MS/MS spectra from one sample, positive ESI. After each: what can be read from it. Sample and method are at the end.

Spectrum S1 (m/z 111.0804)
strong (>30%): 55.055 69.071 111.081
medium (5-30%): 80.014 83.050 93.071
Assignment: Ion C7H11O+, likely [M+H]+ of C7H10O; structure open. RT 6.3 min. CE 30.
Annotated peaks: 111.081 precursor | 93.071 C7H9+ (loss of H2O) | 83.050 C5H7O+ (loss of C2H4) | 69.071 C5H9+ (loss of C2H2O) | 55.055 C4H7+ (loss of C3H4O)

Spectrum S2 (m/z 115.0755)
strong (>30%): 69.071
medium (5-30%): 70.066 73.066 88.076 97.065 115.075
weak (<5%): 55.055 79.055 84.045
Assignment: Ion C6H11O2+, likely [M+H]+ of C6H10O2; structure open. Class: Lactones. RT 6.2 min. CE 30.
Annotated peaks: 115.075 precursor | 97.065 C6H9O+ (loss of H2O) | 73.066 C4H9O+ (loss of C2H2O) | 69.071 C5H9+ (loss of CH2O2)

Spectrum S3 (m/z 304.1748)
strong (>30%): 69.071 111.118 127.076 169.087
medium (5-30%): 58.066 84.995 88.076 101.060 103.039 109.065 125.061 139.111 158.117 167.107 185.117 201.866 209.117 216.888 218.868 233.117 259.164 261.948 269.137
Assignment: Ion formula C14H26NO6+; adduct and structure open. RT 6.0 min. CE 30.
Annotated peaks: 209.117 C12H17O3+ (loss of C2H9NO3) | 169.087 C9H13O3+ | 167.107 C10H15O2+ | 158.117 C8H16NO2+ | 139.111 C9H15O+ | 127.076 C7H11O2+ | 125.061 C7H9O2+ | 111.118 C8H15+ | 109.065 C7H9O+ | 103.039 C4H7O3+ | 101.060 C5H9O2+ | 69.071 C5H9+

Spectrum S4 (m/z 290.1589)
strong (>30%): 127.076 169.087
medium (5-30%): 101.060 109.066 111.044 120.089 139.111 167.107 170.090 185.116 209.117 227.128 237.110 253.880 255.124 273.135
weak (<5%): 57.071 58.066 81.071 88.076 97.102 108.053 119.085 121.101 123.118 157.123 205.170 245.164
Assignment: Ion C13H24NO6+, likely [M+NH4]+ of C13H20O6; structure open. RT 6.4 min. CE 30.
Possible structures for C13H20O6 [M+NH4]+ (probability): 6,8-dioxotridecanedioic acid, O=C(O)CCCCC(=O)CC(=O)CCCCC(=O)O, p=0.05 | CCC1CC(=O)OC(C)CC(=O)OC(C)CC(=O)O1, p=0.03 | CC(C)(CC(=O)CC(=O)CC(C)(C)C(=O)O)C(=O)O (in silico), p=0.03 | none of these, p=0.89
Annotated peaks: 273.135 C13H21O6+ (loss of NH3) | 255.124 C13H19O5+ (loss of H2O + NH3) | 209.117 C12H17O3+ (loss of CH7NO3) | 169.087 C9H13O3+ | 167.107 C10H15O2+ | 157.123 C9H17O2+ | 127.076 C7H11O2+ | 121.101 C9H13+ | 119.085 C9H11+ | 111.044 C6H7O2+ | 109.066 C7H9O+ | 101.060 C5H9O2+ | 57.071 C4H9+

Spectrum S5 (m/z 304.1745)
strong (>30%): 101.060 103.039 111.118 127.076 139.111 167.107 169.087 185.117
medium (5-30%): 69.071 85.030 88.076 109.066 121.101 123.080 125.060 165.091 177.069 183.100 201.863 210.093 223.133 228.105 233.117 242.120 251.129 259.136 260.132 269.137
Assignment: Ion C14H26NO6+, likely [M+NH4]+ of C14H22O6; structure open. RT 6.4 min. CE 30.
Annotated peaks: 251.129 C14H19O4+ (loss of 2 H2O + NH3) | 223.133 C13H19O3+ (loss of CH7NO3) | 169.087 C9H13O3+ | 167.107 C10H15O2+ | 165.091 C10H13O2+ | 139.111 C9H15O+ | 127.076 C7H11O2+ | 125.060 C7H9O2+ | 123.080 C8H11O+ | 121.101 C9H13+ | 111.118 C8H15+ | 109.066 C7H9O+ | 103.039 C4H7O3+ | 101.060 C5H9O2+ | 85.030 C4H5O2+ | 69.071 C5H9+

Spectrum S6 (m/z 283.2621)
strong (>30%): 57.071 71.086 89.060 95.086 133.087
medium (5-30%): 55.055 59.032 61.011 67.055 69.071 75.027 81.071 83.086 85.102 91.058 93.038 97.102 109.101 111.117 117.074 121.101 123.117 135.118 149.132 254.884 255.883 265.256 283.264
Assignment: Ion formula C18H35O2+; adduct and structure open. RT 6.4 min. CE 30.
Annotated peaks: 283.264 precursor | 149.132 C11H17+ | 135.118 C10H15+ | 123.117 C9H15+ | 121.101 C9H13+ | 111.117 C8H15+ | 109.101 C8H13+ | 97.102 C7H13+ | 95.086 C7H11+ | 85.102 C6H13+ | 83.086 C6H11+ | 81.071 C6H9+ | 71.086 C5H11+ | 69.071 C5H9+ | 67.055 C5H7+ | 57.071 C4H9+ | 55.055 C4H7+

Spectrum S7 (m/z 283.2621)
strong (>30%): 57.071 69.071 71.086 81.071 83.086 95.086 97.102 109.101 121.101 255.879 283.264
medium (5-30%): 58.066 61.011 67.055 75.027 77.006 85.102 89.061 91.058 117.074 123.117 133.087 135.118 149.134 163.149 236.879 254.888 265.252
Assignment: Ion formula C18H35O2+; adduct and structure open. Class: Fatty Acyls. RT 5.8 min. CE 30.
Annotated peaks: 283.264 precursor | 149.134 C11H17+ | 135.118 C10H15+ | 123.117 C9H15+ | 121.101 C9H13+ | 109.101 C8H13+ | 97.102 C7H13+ | 95.086 C7H11+ | 85.102 C6H13+ | 83.086 C6H11+ | 81.071 C6H9+ | 71.086 C5H11+ | 69.071 C5H9+ | 67.055 C5H7+ | 57.071 C4H9+

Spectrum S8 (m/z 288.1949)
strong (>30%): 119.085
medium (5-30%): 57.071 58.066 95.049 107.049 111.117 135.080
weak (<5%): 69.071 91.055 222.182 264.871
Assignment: Ion C18H26NO2+, likely [M+NH4]+ of C18H22O2; structure open. Class: Benzene and substituted derivatives. RT 5.8 min. CE 30.
Possible structures for C18H22O2 [M+NH4]+ (probability): Dicumyl peroxide, CC(C)(OOC(C)(C)c1ccccc1)c1ccccc1, p=0.10 | none of these, p=0.90
Annotated peaks: 135.080 C9H11O+ | 119.085 C9H11+ | 111.117 C8H15+ | 107.049 C7H7O+ | 95.049 C6H7O+ | 91.055 C7H7+ | 69.071 C5H9+ | 57.071 C4H9+

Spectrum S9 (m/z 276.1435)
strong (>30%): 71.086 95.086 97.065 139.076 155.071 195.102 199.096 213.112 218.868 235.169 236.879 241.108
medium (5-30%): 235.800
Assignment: Ion C12H22NO6+, likely [M+NH4]+ of C12H18O6; structure open. RT 6.1 min. CE 30.
Annotated peaks: 241.108 C12H17O5+ (loss of H2O + NH3) | 195.102 C11H15O3+ (loss of CH7NO3) | 155.071 C8H11O3+ | 139.076 C8H11O2+ | 97.065 C6H9O+ | 95.086 C7H11+ | 71.086 C5H11+

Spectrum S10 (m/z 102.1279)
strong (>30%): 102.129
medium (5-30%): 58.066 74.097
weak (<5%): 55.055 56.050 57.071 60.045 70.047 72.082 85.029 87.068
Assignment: Ion C6H16N+, likely [M+H]+ of C6H15N; structure open. Class: Organonitrogen compounds. RT 5.8 min. CE 30.
Possible structures for C6H15N [M+H]+ (probability): Triethylamine, CCN(CC)CC, p=0.51 | hexylamine, CCCCCCN, p=0.05 | none of these, p=0.44
Annotated peaks: 102.129 precursor | 74.097 C4H12N+ (loss of C2H4) | 72.082 C4H10N+ (loss of C2H6) | 58.066 C3H8N+ (loss of C3H8) | 57.071 C4H9+ (loss of C2H7N) | 55.055 C4H7+ (loss of C2H9N)

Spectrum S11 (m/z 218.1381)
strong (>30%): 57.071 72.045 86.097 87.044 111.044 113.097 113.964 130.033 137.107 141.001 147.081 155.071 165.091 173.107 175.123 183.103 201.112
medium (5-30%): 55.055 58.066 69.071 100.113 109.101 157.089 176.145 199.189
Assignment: Ion formula C10H20NO4+; adduct and structure open. RT 5.9 min. CE 30.
Annotated peaks: 183.103 C10H15O3+ (loss of H2O + NH3) | 165.091 C10H13O2+ (loss of 2 H2O + NH3) | 155.071 C8H11O3+ (loss of C2H9NO) | 147.081 C10H11O+ (loss of H9NO3) | 113.097 C7H13O+ | 111.044 C6H7O2+ | 109.101 C8H13+ | 87.044 C4H7O2+ | 69.071 C5H9+ | 57.071 C4H9+ | 55.055 C4H7+

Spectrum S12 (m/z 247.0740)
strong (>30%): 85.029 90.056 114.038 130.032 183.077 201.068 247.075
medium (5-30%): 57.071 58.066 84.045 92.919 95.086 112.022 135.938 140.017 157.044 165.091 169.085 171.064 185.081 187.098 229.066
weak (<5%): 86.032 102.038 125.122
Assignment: Ion formula C9H15N2O4S+; adduct and structure open. Class: Carboxylic acids and derivatives. RT 6.0 min. CE 30.
Annotated peaks: 247.075 precursor | 229.066 C9H13N2O3S+ (loss of H2O) | 183.077 C8H11N2O3+ (loss of CH4OS) | 157.044 C6H9N2OS+ (loss of C3H6O3) | 140.017 C6H6NOS+ | 130.032 C5H8NOS+ | 114.038 C5H8NS+ | 112.022 C5H6NS+ | 102.038 C4H8NS+ | 95.086 C7H11+ | 90.056 C3H8NO2+ | 85.029 C4H5O2+ | 84.045 C4H6NO+ | 58.066 C3H8N+ | 57.071 C4H9+

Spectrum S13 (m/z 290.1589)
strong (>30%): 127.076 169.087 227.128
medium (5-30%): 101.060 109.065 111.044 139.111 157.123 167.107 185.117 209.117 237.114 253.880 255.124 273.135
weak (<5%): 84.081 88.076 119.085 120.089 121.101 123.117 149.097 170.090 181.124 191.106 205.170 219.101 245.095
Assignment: Ion formula C13H24NO6+; adduct and structure open. RT 6.6 min. CE 30.
Annotated peaks: 273.135 C13H21O6+ (loss of NH3) | 255.124 C13H19O5+ (loss of H2O + NH3) | 237.114 C13H17O4+ (loss of 2 H2O + NH3) | 227.128 C12H19O4+ (loss of CH5NO2) | 209.117 C12H17O3+ (loss of CH7NO3) | 169.087 C9H13O3+ | 167.107 C10H15O2+ | 157.123 C9H17O2+ | 139.111 C9H15O+ | 127.076 C7H11O2+ | 123.117 C9H15+ | 121.101 C9H13+ | 119.085 C9H11+ | 111.044 C6H7O2+ | 109.065 C7H9O+ | 101.060 C5H9O2+

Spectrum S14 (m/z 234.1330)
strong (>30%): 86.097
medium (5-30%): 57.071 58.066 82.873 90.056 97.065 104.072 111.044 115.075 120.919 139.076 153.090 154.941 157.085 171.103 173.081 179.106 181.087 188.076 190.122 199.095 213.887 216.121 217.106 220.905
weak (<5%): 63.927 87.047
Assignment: Ion formula C10H20NO5+; adduct and structure open. RT 5.9 min. CE 30.
Annotated peaks: 181.087 C10H13O3+ (loss of 2 H2O + NH3) | 173.081 C8H13O4+ (loss of C2H7NO) | 171.103 C9H15O3+ (loss of CH5NO2) | 139.076 C8H11O2+ (loss of C2H9NO3) | 115.075 C6H11O2+ | 111.044 C6H7O2+ | 97.065 C6H9O+ | 57.071 C4H9+

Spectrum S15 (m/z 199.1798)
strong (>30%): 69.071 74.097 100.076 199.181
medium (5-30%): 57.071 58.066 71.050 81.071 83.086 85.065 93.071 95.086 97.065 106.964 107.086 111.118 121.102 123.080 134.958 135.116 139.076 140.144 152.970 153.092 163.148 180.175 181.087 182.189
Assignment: Ion C11H23N2O+, likely [M+H]+ of C11H22N2O; structure open. Class: Organic carbonic acids and derivatives. RT 6.4 min. CE 30.
Possible structures for C11H22N2O [M+H]+ (probability): 3-cyclohexyl-1,1-diethylurea, CCN(CC)C(=O)NC1CCCCC1, p=0.16 | none of these, p=0.84
Annotated peaks: 199.181 precursor | 140.144 C9H18N+ (loss of C2H5NO) | 121.102 C9H13+ (loss of C2H10N2O) | 111.118 C8H15+ (loss of C3H8N2O) | 107.086 C8H11+ (loss of C3H12N2O) | 100.076 C5H10NO+ (loss of C6H13N) | 97.065 C6H9O+ | 95.086 C7H11+ | 93.071 C7H9+ | 85.065 C5H9O+ | 83.086 C6H11+ | 81.071 C6H9+ | 74.097 C4H12N+ | 71.050 C4H7O+ | 69.071 C5H9+ | 58.066 C3H8N+ | 57.071 C4H9+

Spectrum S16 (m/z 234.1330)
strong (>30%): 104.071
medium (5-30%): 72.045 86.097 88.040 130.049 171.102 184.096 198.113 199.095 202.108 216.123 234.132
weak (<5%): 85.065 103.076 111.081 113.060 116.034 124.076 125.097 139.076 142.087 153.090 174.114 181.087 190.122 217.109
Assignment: Ion C10H20NO5+, likely [M+H]+ of C10H19NO5; structure open. Class: Carboxylic acids and derivatives. RT 6.5 min. CE 30.
Possible structures for C10H19NO5 [M+H]+ (probability): Methyl pantothenate, COC(=O)CCNC(=O)C(O)C(C)(C)CO, p=0.49 | 4-aminobutanoyl (2R)-2,4-dihydroxy-3,3-dimethylbutanoate, CC(C)(CO)C(O)C(=O)OC(=O)CCCN, p=0.06 | none of these, p=0.45
Annotated peaks: 234.132 precursor | 216.123 C10H18NO4+ (loss of H2O) | 202.108 C9H16NO4+ (loss of CH4O) | 198.113 C10H16NO3+ (loss of 2 H2O) | 171.102 C9H15O3+ (loss of CH5NO2) | 130.049 C5H8NO3+ | 116.034 C4H6NO3+ | 111.081 C7H11O+ | 104.071 C4H10NO2+ | 103.076 C5H11O2+ | 88.040 C3H6NO2+ | 86.097 C5H12N+ | 72.045 C3H6NO+

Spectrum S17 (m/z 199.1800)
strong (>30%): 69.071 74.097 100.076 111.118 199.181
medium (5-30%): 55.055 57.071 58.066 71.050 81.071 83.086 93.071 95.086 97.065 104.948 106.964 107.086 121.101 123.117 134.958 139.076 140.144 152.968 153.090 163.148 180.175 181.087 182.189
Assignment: Ion C11H23N2O+, likely [M+H]+ of C11H22N2O; structure open. Class: Organic carbonic acids and derivatives. RT 6.0 min. CE 30.
Possible structures for C11H22N2O [M+H]+ (probability): 3-cyclohexyl-1,1-diethylurea, CCN(CC)C(=O)NC1CCCCC1, p=0.16 | none of these, p=0.84
Annotated peaks: 199.181 precursor | 140.144 C9H18N+ (loss of C2H5NO) | 123.117 C9H15+ (loss of C2H8N2O) | 121.101 C9H13+ (loss of C2H10N2O) | 111.118 C8H15+ (loss of C3H8N2O) | 107.086 C8H11+ (loss of C3H12N2O) | 100.076 C5H10NO+ (loss of C6H13N) | 97.065 C6H9O+ | 95.086 C7H11+ | 93.071 C7H9+ | 83.086 C6H11+ | 81.071 C6H9+ | 74.097 C4H12N+ | 71.050 C4H7O+ | 69.071 C5H9+ | 58.066 C3H8N+ | 57.071 C4H9+ | 55.055 C4H7+

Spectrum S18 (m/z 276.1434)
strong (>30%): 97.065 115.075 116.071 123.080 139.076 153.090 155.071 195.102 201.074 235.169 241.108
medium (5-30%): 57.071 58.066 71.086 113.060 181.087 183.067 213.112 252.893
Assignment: Ion formula C12H22NO6+; adduct and structure open. RT 6.6 min. CE 30.
Annotated peaks: 241.108 C12H17O5+ (loss of H2O + NH3) | 195.102 C11H15O3+ (loss of CH7NO3) | 181.087 C10H13O3+ (loss of C2H9NO3) | 155.071 C8H11O3+ | 139.076 C8H11O2+ | 123.080 C8H11O+ | 115.075 C6H11O2+ | 113.060 C6H9O2+ | 97.065 C6H9O+ | 71.086 C5H11+ | 57.071 C4H9+

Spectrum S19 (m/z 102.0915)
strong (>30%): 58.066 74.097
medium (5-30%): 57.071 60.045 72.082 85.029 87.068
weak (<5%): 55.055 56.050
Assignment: Ion formula C5H12NO+; adduct and structure open. RT 6.5 min. CE 30.
Annotated peaks: 74.097 C4H12N+ (loss of CO) | 72.082 C4H10N+ (loss of CH2O) | 60.045 C2H6NO+ (loss of C3H6) | 58.066 C3H8N+ (loss of C2H4O) | 57.071 C4H9+ (loss of CH3NO) | 55.055 C4H7+ (loss of CH5NO)

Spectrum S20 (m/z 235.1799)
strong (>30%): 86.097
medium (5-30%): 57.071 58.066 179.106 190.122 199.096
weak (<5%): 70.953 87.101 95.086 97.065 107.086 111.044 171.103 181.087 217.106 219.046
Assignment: Ion C14H23N2O+, likely [M+H]+ of C14H22N2O; structure open. Class: Benzene and substituted derivatives. RT 6.0 min. CE 30.
Annotated peaks: 190.122 C12H16NO+ (loss of C2H7N) | 86.097 C5H12N+ | 58.066 C3H8N+ | 57.071 C4H9+

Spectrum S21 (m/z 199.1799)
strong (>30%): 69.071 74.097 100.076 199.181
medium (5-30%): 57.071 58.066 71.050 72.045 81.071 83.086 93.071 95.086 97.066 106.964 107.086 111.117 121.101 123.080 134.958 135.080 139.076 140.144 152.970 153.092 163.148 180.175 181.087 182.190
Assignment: Ion C11H23N2O+, likely [M+H]+ of C11H22N2O; structure open. Class: Organic carbonic acids and derivatives. RT 6.6 min. CE 30.
Possible structures for C11H22N2O [M+H]+ (probability): 3-cyclohexyl-1,1-diethylurea, CCN(CC)C(=O)NC1CCCCC1, p=0.16 | none of these, p=0.84
Annotated peaks: 199.181 precursor | 140.144 C9H18N+ (loss of C2H5NO) | 121.101 C9H13+ (loss of C2H10N2O) | 111.117 C8H15+ (loss of C3H8N2O) | 107.086 C8H11+ (loss of C3H12N2O) | 100.076 C5H10NO+ (loss of C6H13N) | 95.086 C7H11+ | 93.071 C7H9+ | 83.086 C6H11+ | 81.071 C6H9+ | 74.097 C4H12N+ | 72.045 C3H6NO+ | 71.050 C4H7O+ | 69.071 C5H9+ | 58.066 C3H8N+ | 57.071 C4H9+

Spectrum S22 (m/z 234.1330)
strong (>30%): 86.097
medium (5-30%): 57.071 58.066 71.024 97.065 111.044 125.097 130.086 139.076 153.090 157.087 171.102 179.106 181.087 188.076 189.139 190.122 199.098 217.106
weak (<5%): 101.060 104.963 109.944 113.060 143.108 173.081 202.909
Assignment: Ion formula C10H20NO5+; adduct and structure open. RT 6.1 min. CE 30.
Annotated peaks: 199.098 C10H15O4+ (loss of H2O + NH3) | 181.087 C10H13O3+ (loss of 2 H2O + NH3) | 173.081 C8H13O4+ (loss of C2H7NO) | 171.102 C9H15O3+ (loss of CH5NO2) | 157.087 C8H13O3+ (loss of C2H7NO2) | 143.108 C8H15O2+ (loss of C2H5NO3) | 139.076 C8H11O2+ (loss of C2H9NO3) | 125.097 C8H13O+ | 113.060 C6H9O2+ | 111.044 C6H7O2+ | 101.060 C5H9O2+ | 97.065 C6H9O+ | 57.071 C4H9+

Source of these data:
Organism or sample type: Homo sapiens
Instrument: Agilent 6545 QTOF
Sample: extract: 80% methanol; material: breast cancer cells; strain: MDA-MB-231; genotype: control (empty vector); chromatography: Reversed phase; Agilent InfityLab Poroshell 120 SB-C18 (100 x 2.1mm, 2.7um)
Data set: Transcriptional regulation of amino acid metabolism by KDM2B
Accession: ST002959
